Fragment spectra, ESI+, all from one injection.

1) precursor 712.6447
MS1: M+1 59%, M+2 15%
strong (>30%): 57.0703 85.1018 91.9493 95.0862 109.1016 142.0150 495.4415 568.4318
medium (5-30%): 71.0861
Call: Composition C43H86NO6+; not identified further. (p = 0.99). RT 18.7 min. CE 27.5.
Annotated peaks: 57.0703 = C4H9+; 71.0861 = C5H11+; 85.1018 = C6H13+; 95.0862 = C7H11+; 109.1016 = C8H13+; 495.4415 = C31H59O4+

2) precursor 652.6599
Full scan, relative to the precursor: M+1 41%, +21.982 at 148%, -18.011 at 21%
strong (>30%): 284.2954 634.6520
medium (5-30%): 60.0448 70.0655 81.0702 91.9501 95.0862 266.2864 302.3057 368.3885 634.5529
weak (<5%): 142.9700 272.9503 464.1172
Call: C42H86NO3+; most likely C42H85NO3 as [M+H]+. No structure assigned. (p = 0.97). RT 18.3 min. CE 27.5.
Annotated peaks: 60.0448 = C2H6NO+; 70.0655 = C4H8N+; 81.0702 = C6H9+; 95.0862 = C7H11+; 266.2864 = C18H36N+; 284.2954 = C18H38NO+; 302.3057 = C18H40NO2+; 368.3885 = C24H50NO+; 634.6520 = C42H84NO2+ loss of H2O

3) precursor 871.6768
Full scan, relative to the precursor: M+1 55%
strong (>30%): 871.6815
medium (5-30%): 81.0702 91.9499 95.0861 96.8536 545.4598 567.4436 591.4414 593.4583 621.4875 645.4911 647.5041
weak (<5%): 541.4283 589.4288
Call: Best ion formula, uncertain: C55H92NaO6+. RT 19.0 min. CE 27.5.
Annotated peaks: 81.0702 = C6H9+; 95.0861 = C7H11+; 871.6815 = C55H92NaO6+ (precursor)

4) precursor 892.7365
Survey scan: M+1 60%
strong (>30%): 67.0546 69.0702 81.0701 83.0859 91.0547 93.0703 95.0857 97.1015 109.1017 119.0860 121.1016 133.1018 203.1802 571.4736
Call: Best ion formula, uncertain: C57H98NO6+. RT 19.5 min. CE 27.5.
Annotated peaks: 67.0546 = C5H7+; 69.0702 = C5H9+; 81.0701 = C6H9+; 83.0859 = C6H11+; 91.0547 = C7H7+; 93.0703 = C7H9+; 95.0857 = C7H11+; 97.1015 = C7H13+; 109.1017 = C8H13+; 119.0860 = C9H11+; 121.1016 = C9H13+; 133.1018 = C10H13+; 203.1802 = C15H23+; 571.4736 = C37H63O4+

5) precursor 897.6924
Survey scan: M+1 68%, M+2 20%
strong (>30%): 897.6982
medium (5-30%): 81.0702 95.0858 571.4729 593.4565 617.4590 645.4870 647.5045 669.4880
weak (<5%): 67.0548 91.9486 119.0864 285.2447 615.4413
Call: Best ion formula, uncertain: C57H94NaO6+. RT 19.2 min. CE 27.5.
Annotated peaks: 67.0548 = C5H7+; 81.0702 = C6H9+; 95.0858 = C7H11+; 119.0864 = C9H11+; 285.2447 = C17H33O3+; 669.4880 = C43H66NaO4+; 897.6982 = C57H94NaO6+ (precursor)

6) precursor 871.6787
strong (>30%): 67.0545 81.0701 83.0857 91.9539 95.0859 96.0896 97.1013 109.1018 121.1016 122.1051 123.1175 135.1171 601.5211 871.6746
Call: Best ion formula, uncertain: C55H92NaO6+. RT 19.4 min. CE 27.5.
Annotated peaks: 67.0545 = C5H7+; 81.0701 = C6H9+; 83.0857 = C6H11+; 95.0859 = C7H11+; 97.1013 = C7H13+; 109.1018 = C8H13+; 121.1016 = C9H13+; 123.1175 = C9H15+; 135.1171 = C10H15+; 871.6746 = C55H92NaO6+ (precursor)

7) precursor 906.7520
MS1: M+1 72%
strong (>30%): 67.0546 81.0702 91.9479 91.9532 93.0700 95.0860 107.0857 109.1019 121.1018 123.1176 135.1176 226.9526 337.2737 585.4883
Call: C58H100NO6+; most likely C58H96O6 as [M+NH4]+. No structure assigned. (p = 0.91). RT 19.3 min. CE 27.5.
Annotated peaks: 67.0546 = C5H7+; 81.0702 = C6H9+; 93.0700 = C7H9+; 95.0860 = C7H11+; 107.0857 = C8H11+; 109.1019 = C8H13+; 121.1018 = C9H13+; 123.1176 = C9H15+; 135.1176 = C10H15+; 337.2737 = C21H37O3+; 585.4883 = C38H65O4+

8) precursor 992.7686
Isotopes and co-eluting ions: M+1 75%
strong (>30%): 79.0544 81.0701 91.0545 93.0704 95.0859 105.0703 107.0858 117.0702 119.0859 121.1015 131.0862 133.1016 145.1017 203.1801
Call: Lipid: TG 62:14 (C65H98O6, [M+NH4]+). Sum composition; the individual chains are not resolved. RT 18.8 min. CE 27.5.
Annotated peaks: 79.0544 = C6H7+; 81.0701 = C6H9+; 91.0545 = C7H7+; 93.0704 = C7H9+; 95.0859 = C7H11+; 105.0703 = C8H9+; 107.0858 = C8H11+; 117.0702 = C9H9+; 119.0859 = C9H11+; 121.1015 = C9H13+; 131.0862 = C10H11+; 133.1016 = C10H13+; 145.1017 = C11H13+; 203.1801 = C15H23+

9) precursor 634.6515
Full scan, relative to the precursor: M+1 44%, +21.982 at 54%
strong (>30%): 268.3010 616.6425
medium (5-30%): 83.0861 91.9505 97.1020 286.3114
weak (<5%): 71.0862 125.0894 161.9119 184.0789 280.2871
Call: Composition C42H84NO2+; not identified further. (p = 1.00). RT 17.6 min. CE 27.5.
Annotated peaks: 71.0862 = C5H11+; 83.0861 = C6H11+; 97.1020 = C7H13+; 268.3010 = C18H38N+; 286.3114 = C18H40NO+; 616.6425 = C42H82NO+ loss of H2O

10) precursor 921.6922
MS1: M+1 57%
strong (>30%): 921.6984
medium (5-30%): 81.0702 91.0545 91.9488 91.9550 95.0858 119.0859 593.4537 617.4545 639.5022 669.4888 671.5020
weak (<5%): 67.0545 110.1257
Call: Best ion formula, uncertain: C59H94NaO6+. RT 19.0 min. CE 27.5.
Annotated peaks: 67.0545 = C5H7+; 81.0702 = C6H9+; 91.0545 = C7H7+; 95.0858 = C7H11+; 119.0859 = C9H11+; 921.6984 = C59H94NaO6+ (precursor)

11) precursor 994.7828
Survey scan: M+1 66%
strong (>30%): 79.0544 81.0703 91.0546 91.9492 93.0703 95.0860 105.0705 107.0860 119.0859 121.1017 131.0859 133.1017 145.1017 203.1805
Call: Best ion formula, uncertain: C65H104NO6+. RT 19.2 min. CE 27.5.
Annotated peaks: 79.0544 = C6H7+; 81.0703 = C6H9+; 91.0546 = C7H7+; 93.0703 = C7H9+; 95.0860 = C7H11+; 105.0705 = C8H9+; 107.0860 = C8H11+; 119.0859 = C9H11+; 121.1017 = C9H13+; 131.0859 = C10H11+; 133.1017 = C10H13+; 145.1017 = C11H13+; 203.1805 = C15H23+

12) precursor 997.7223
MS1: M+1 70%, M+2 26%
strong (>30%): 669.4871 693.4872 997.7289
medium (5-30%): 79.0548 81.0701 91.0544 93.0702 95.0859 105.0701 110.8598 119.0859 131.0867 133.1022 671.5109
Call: Best ion formula, uncertain: C65H98NaO6+. RT 18.9 min. CE 27.5.
Annotated peaks: 79.0548 = C6H7+; 81.0701 = C6H9+; 91.0544 = C7H7+; 93.0702 = C7H9+; 95.0859 = C7H11+; 105.0701 = C8H9+; 119.0859 = C9H11+; 131.0867 = C10H11+; 133.1022 = C10H13+; 671.5109 = C45H67O4+; 997.7289 = C65H98NaO6+ (precursor)

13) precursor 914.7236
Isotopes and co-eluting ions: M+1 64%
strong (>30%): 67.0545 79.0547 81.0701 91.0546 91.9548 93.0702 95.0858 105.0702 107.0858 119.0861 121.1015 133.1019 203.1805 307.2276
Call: Level 3: TG 56:11 | C59H92O6 | [M+NH4]+. RT 18.3 min. CE 27.5.
Annotated peaks: 67.0545 = C5H7+; 79.0547 = C6H7+; 81.0701 = C6H9+; 91.0546 = C7H7+; 93.0702 = C7H9+; 95.0858 = C7H11+; 105.0702 = C8H9+; 107.0858 = C8H11+; 119.0861 = C9H11+; 121.1015 = C9H13+; 133.1019 = C10H13+; 203.1805 = C15H23+; 307.2276 = C19H31O3+

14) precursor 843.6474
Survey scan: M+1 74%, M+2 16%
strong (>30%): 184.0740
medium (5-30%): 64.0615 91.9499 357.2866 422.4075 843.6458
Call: Not annotated. RT 17.9 min. CE 27.5.

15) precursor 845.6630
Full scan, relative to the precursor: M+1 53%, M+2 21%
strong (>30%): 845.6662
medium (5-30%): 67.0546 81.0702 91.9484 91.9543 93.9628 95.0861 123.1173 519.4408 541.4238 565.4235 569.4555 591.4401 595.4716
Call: Best ion formula, uncertain: C53H90NaO6+. RT 18.8 min. CE 27.5.
Annotated peaks: 67.0546 = C5H7+; 81.0702 = C6H9+; 95.0861 = C7H11+; 123.1173 = C9H15+; 845.6662 = C53H90NaO6+ (precursor)

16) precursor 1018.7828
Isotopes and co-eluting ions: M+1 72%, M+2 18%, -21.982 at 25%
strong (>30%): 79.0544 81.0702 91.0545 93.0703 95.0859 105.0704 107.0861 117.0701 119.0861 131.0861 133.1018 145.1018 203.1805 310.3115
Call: Composition C67H104NO6+; not identified further. (p = 0.98). RT 19.2 min. CE 27.5.
Annotated peaks: 79.0544 = C6H7+; 81.0702 = C6H9+; 91.0545 = C7H7+; 93.0703 = C7H9+; 95.0859 = C7H11+; 105.0704 = C8H9+; 107.0861 = C8H11+; 117.0701 = C9H9+; 119.0861 = C9H11+; 131.0861 = C10H11+; 133.1018 = C10H13+; 145.1018 = C11H13+; 203.1805 = C15H23+; 310.3115 = C20H40NO+

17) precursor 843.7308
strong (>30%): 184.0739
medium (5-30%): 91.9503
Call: [M+H]+ of SM 44:1;O2, C49H99N2O6P. (p = 1.00). RT 18.0 min. CE 27.5.
Annotated peaks: 184.0739 = C5H15NO4P+

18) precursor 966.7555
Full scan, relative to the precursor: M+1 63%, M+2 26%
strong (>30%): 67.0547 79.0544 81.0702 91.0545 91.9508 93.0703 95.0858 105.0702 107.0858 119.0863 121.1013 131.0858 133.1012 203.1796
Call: Composition C63H100NO6+; not identified further. Class: Glycerolipids. (p = 1.00). RT 18.6 min. CE 27.5.
Annotated peaks: 67.0547 = C5H7+; 79.0544 = C6H7+; 81.0702 = C6H9+; 91.0545 = C7H7+; 93.0703 = C7H9+; 95.0858 = C7H11+; 105.0702 = C8H9+; 107.0858 = C8H11+; 119.0863 = C9H11+; 121.1013 = C9H13+; 131.0858 = C10H11+; 133.1012 = C10H13+; 203.1796 = C15H23+

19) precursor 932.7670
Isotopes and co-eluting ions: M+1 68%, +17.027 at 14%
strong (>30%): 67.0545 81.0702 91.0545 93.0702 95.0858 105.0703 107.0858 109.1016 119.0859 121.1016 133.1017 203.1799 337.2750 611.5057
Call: [M+NH4]+ of TG 57:9, C60H98O6 (rule-based lipid annotation). RT 19.6 min. CE 27.5.
Annotated peaks: 67.0545 = C5H7+; 81.0702 = C6H9+; 91.0545 = C7H7+; 93.0702 = C7H9+; 95.0858 = C7H11+; 105.0703 = C8H9+; 107.0858 = C8H11+; 109.1016 = C8H13+; 119.0859 = C9H11+; 121.1016 = C9H13+; 133.1017 = C10H13+; 203.1799 = C15H23+; 337.2750 = C21H37O3+; 611.5057 = C40H67O4+

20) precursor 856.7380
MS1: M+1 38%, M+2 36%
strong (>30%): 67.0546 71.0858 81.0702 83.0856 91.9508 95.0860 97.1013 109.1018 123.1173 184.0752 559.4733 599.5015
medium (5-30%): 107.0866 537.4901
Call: The ion is best explained as C54H98NO6+. RT 19.5 min. CE 27.5.
Annotated peaks: 67.0546 = C5H7+; 71.0858 = C5H11+; 81.0702 = C6H9+; 83.0856 = C6H11+; 95.0860 = C7H11+; 97.1013 = C7H13+; 107.0866 = C8H11+; 109.1018 = C8H13+; 123.1173 = C9H15+; 184.0752 = C12H10NO+; 537.4901 = C34H65O4+; 559.4733 = C36H63O4+; 599.5015 = C39H67O4+

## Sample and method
Organism: Mus musculus
Acquired on: Thermo Q Exactive Orbitrap
Sample: treatment: dimethyl fumarate; medium: high-fat diet; material: blood plasma; chromatography: Reversed phase; Thermo Acclaim C30 (150 x 2.1mm,3um); diet: HFD
Data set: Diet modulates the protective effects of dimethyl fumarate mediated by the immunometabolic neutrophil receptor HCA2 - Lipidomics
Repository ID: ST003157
